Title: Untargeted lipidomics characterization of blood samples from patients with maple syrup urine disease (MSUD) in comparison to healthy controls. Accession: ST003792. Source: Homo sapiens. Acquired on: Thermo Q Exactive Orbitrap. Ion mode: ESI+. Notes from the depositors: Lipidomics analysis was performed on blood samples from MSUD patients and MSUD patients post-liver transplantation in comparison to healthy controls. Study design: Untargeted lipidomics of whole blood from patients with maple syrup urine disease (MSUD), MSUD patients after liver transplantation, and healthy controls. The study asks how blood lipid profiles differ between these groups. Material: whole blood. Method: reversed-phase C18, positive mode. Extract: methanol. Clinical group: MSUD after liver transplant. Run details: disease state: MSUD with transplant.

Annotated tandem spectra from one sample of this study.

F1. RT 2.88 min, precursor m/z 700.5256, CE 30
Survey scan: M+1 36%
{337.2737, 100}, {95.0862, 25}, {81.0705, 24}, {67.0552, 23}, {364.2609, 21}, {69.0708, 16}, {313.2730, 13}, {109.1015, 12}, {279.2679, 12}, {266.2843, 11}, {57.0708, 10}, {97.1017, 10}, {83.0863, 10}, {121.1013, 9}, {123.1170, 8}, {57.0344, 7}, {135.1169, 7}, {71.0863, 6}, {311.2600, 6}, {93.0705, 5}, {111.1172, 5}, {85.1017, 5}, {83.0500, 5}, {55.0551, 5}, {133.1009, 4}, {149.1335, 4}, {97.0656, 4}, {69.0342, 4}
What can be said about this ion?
Composition C39H75NO7P+; not identified further. Likely class: Glycerophospholipids. Estimated probability 1.00.
Peak formulas, by exact mass: 55.0551 C4H7+; 57.0344 C3H5O+; 57.0708 C4H9+; 67.0552 C5H7+; 69.0342 C4H5O+; 69.0708 C5H9+; 71.0863 C5H11+; 81.0705 C6H9+; 83.0500 C5H7O+; 83.0863 C6H11+; 85.1017 C6H13+; 93.0705 C7H9+; 95.0862 C7H11+; 97.0656 C6H9O+; 97.1017 C7H13+; 109.1015 C8H13+; 111.1172 C8H15+; 121.1013 C9H13+; 123.1170 C9H15+; 133.1009 C10H13+; 135.1169 C10H15+; 149.1335 C11H17+; 266.2843 C18H36N+; 311.2600 C19H35O3+; 337.2737 C21H37O3+; 364.2609 C18H39NO4P+

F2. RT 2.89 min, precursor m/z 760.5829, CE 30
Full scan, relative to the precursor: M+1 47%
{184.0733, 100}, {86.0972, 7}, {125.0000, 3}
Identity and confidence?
Ion C42H83NO8P+, likely [M+H]+ of C42H82NO8P; structure open. Likely class: Glycerophospholipids. Estimated probability 0.94.
Peak formulas, by exact mass: 86.0972 C5H12N+; 184.0733 C5H15NO4P+

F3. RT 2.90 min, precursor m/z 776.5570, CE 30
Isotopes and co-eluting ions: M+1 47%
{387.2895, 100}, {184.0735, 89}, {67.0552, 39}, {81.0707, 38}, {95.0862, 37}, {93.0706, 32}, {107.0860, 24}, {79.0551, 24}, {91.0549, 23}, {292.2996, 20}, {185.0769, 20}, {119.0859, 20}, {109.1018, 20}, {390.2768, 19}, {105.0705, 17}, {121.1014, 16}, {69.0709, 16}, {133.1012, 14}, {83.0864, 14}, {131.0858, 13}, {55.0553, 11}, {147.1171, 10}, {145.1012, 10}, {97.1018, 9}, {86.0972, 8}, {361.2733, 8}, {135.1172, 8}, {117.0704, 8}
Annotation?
Composition C45H79NO7P+; not identified further. Likely class: Glycerophospholipids. Estimated probability 0.95.
Peak formulas, by exact mass: 55.0553 C4H7+; 67.0552 C5H7+; 69.0709 C5H9+; 79.0551 C6H7+; 81.0707 C6H9+; 83.0864 C6H11+; 86.0972 C5H12N+; 91.0549 C7H7+; 93.0706 C7H9+; 95.0862 C7H11+; 97.1018 C7H13+; 105.0705 C8H9+; 107.0860 C8H11+; 109.1018 C8H13+; 117.0704 C9H9+; 119.0859 C9H11+; 121.1014 C9H13+; 131.0858 C10H11+; 133.1012 C10H13+; 135.1172 C10H15+; 145.1012 C11H13+; 147.1171 C11H15+; 184.0735 C5H15NO4P+; 387.2895 C25H39O3+; 390.2768 C20H41NO4P+

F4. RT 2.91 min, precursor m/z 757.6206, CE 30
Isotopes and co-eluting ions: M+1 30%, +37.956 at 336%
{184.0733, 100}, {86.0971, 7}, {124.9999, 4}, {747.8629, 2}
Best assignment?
SM 38:2;O2, C43H85N2O6P, [M+H]+; sphingomyelin by its class-specific fragments.
Peak formulas, by exact mass: 86.0971 C5H12N+; 184.0733 C5H15NO4P+

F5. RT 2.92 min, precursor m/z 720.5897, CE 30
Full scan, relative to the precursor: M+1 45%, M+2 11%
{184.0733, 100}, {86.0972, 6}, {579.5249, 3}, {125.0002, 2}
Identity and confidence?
Lipid: PC O-32:0 (C40H82NO7P, [M+H]+).
Peak formulas, by exact mass: 86.0972 C5H12N+; 184.0733 C5H15NO4P+

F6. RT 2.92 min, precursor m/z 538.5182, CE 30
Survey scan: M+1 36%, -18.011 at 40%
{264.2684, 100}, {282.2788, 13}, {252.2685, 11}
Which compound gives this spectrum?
Head-group and chain ions give ceramide: Cer 18:1;O2/16:0, C34H67NO3, [M+H]+.
Peak formulas, by exact mass: 252.2685 C17H34N+

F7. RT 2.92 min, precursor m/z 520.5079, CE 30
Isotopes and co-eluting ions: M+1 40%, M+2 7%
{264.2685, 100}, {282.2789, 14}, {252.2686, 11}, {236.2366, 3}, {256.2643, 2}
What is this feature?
Lipid: Cer 18:1;O2/16:0 (C34H67NO3, [M+H-H2O]+).
Peak formulas, by exact mass: 252.2686 C17H34N+; 264.2685 C18H34N+

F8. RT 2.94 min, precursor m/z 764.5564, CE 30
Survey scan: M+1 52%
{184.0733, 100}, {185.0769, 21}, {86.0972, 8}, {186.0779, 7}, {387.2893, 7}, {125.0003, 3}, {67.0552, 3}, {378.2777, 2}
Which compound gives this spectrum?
[M+H]+ of PC O-36:6, C44H78NO7P (rule-based lipid annotation).
Peak formulas, by exact mass: 86.0972 C5H12N+; 184.0733 C5H15NO4P+; 387.2893 C25H39O3+

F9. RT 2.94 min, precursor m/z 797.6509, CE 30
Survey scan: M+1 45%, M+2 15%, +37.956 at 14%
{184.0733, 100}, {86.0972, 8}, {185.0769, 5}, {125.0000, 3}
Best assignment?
Composition C46H90N2O6P+; not identified further. Likely class: Sphingolipids. Estimated probability 0.98.
Peak formulas, by exact mass: 86.0972 C5H12N+; 184.0733 C5H15NO4P+

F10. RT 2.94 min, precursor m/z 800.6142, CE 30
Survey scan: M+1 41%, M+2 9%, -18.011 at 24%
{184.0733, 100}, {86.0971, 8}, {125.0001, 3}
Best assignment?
Composition C45H87NO8P+; not identified further. Likely class: Glycerophospholipids. Estimated probability 1.00.
Peak formulas, by exact mass: 86.0971 C5H12N+; 184.0733 C5H15NO4P+

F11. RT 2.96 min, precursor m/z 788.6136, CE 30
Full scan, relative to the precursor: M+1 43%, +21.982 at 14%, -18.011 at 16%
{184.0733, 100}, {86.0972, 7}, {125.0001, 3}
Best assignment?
[M+H]+ of PC 36:1, C44H86NO8P. Estimated probability 0.96.
Peak formulas, by exact mass: 86.0972 C5H12N+; 184.0733 C5H15NO4P+

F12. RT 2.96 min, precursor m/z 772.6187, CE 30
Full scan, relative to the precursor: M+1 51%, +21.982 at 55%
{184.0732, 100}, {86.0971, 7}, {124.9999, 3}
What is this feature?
ether phosphatidylcholine; PC O-36:2; C44H86NO7P; [M+H]+.
Peak formulas, by exact mass: 86.0971 C5H12N+; 184.0732 C5H15NO4P+

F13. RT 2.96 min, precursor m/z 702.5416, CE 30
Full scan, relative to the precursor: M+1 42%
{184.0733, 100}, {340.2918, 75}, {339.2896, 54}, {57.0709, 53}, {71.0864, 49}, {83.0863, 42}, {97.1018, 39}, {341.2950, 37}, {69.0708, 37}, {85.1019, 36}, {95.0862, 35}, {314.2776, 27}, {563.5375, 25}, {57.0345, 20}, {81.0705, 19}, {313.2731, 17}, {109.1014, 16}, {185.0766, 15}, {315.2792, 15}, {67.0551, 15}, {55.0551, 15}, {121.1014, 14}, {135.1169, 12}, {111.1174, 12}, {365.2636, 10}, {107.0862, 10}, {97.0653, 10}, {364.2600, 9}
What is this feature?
Ion formula probably C39H77NO7P+. Likely class: Glycerophospholipids. Estimated probability 0.64.
Peak formulas, by exact mass: 55.0551 C4H7+; 57.0345 C3H5O+; 57.0709 C4H9+; 67.0551 C5H7+; 69.0708 C5H9+; 71.0864 C5H11+; 81.0705 C6H9+; 83.0863 C6H11+; 85.1019 C6H13+; 95.0862 C7H11+; 97.0653 C6H9O+; 97.1018 C7H13+; 107.0862 C8H11+; 109.1014 C8H13+; 111.1174 C8H15+; 121.1014 C9H13+; 135.1169 C10H15+; 184.0733 C5H15NO4P+; 339.2896 C21H39O3+

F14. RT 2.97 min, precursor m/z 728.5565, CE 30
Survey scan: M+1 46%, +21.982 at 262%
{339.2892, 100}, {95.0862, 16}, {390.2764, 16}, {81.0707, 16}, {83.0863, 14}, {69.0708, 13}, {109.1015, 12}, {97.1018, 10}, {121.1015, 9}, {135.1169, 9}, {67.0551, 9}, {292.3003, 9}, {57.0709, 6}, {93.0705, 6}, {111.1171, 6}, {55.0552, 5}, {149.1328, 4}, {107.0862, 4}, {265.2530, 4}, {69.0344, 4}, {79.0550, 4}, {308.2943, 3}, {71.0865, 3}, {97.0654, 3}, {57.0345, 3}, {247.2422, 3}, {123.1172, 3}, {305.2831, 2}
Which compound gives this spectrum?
Composition C41H79NO7P+; not identified further. Estimated probability 1.00.
Peak formulas, by exact mass: 55.0552 C4H7+; 57.0709 C4H9+; 67.0551 C5H7+; 69.0708 C5H9+; 81.0707 C6H9+; 83.0863 C6H11+; 93.0705 C7H9+; 95.0862 C7H11+; 97.1018 C7H13+; 109.1015 C8H13+; 111.1171 C8H15+; 121.1015 C9H13+; 135.1169 C10H15+; 149.1328 C11H17+; 292.3003 C20H38N+; 339.2892 C21H39O3+; 390.2764 C24H38O4+•

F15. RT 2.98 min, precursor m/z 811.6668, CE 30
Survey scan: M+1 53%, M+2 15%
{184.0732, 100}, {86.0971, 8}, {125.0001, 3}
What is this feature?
Level 3: SM 42:3;O2 | C47H91N2O6P | [M+H]+. Sum composition; the individual chains are not resolved.
Peak formulas, by exact mass: 86.0971 C5H12N+; 184.0732 C5H15NO4P+

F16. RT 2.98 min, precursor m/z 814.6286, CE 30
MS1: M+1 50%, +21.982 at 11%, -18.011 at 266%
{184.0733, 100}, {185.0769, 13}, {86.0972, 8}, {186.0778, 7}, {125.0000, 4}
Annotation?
phosphatidylcholine; PC 38:2; C46H88NO8P; [M+H]+. Sum composition; the individual chains are not resolved.
Peak formulas, by exact mass: 86.0972 C5H12N+; 184.0733 C5H15NO4P+

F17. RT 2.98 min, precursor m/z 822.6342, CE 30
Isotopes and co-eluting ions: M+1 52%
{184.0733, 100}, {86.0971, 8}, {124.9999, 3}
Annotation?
Lipid: PC O-40:5 (C48H88NO7P, [M+H]+).
Peak formulas, by exact mass: 86.0971 C5H12N+; 184.0733 C5H15NO4P+

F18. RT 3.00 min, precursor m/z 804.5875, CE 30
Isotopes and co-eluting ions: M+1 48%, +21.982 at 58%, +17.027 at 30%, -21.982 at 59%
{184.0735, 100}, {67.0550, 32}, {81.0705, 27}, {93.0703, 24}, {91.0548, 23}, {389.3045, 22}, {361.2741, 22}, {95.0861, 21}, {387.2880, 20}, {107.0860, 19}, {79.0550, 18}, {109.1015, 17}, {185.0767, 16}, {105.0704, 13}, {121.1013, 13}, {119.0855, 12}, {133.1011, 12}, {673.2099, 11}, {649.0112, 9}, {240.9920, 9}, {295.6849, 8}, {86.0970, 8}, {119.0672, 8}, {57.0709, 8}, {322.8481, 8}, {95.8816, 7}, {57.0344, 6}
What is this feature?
Ion formula probably C47H83NO7P+. Estimated probability 0.77.
Peak formulas, by exact mass: 57.0344 C3H5O+; 57.0709 C4H9+; 67.0550 C5H7+; 79.0550 C6H7+; 81.0705 C6H9+; 86.0970 C5H12N+; 91.0548 C7H7+; 93.0703 C7H9+; 95.0861 C7H11+; 105.0704 C8H9+; 107.0860 C8H11+; 109.1015 C8H13+; 119.0855 C9H11+; 121.1013 C9H13+; 133.1011 C10H13+; 184.0735 C5H15NO4P+; 240.9920 C9H6O6P+; 361.2741 C23H37O3+

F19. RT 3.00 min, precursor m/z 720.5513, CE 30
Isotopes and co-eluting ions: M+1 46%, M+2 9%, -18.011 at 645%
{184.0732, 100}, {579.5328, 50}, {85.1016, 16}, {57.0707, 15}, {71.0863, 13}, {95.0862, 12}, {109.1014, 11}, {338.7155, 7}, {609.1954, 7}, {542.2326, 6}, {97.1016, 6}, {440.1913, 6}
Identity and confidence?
Composition C39H79NO8P+; not identified further. Likely class: Glycerophospholipids. Estimated probability 0.99.
Peak formulas, by exact mass: 57.0707 C4H9+; 71.0863 C5H11+; 85.1016 C6H13+; 95.0862 C7H11+; 97.1016 C7H13+; 109.1014 C8H13+; 184.0732 C5H15NO4P+

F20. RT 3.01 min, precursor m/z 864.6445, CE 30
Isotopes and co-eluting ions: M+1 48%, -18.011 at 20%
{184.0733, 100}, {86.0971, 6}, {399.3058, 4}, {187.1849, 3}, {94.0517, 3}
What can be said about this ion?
phosphatidylcholine; PC 42:5; C50H90NO8P; [M+H]+.
Peak formulas, by exact mass: 86.0971 C5H12N+; 184.0733 C5H15NO4P+

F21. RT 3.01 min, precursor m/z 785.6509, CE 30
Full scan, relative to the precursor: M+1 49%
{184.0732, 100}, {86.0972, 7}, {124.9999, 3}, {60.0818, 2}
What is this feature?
Level 3: SM 40:2;O2 | C45H89N2O6P | [M+H]+.
Peak formulas, by exact mass: 86.0972 C5H12N+; 184.0732 C5H15NO4P+

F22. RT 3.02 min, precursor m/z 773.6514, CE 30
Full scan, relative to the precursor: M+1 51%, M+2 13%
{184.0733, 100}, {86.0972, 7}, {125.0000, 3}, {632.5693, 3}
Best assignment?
SM 39:1;O2, C44H89N2O6P, [M+H]+; sphingomyelin by its class-specific fragments. Sum composition; the individual chains are not resolved.
Peak formulas, by exact mass: 86.0972 C5H12N+; 184.0733 C5H15NO4P+
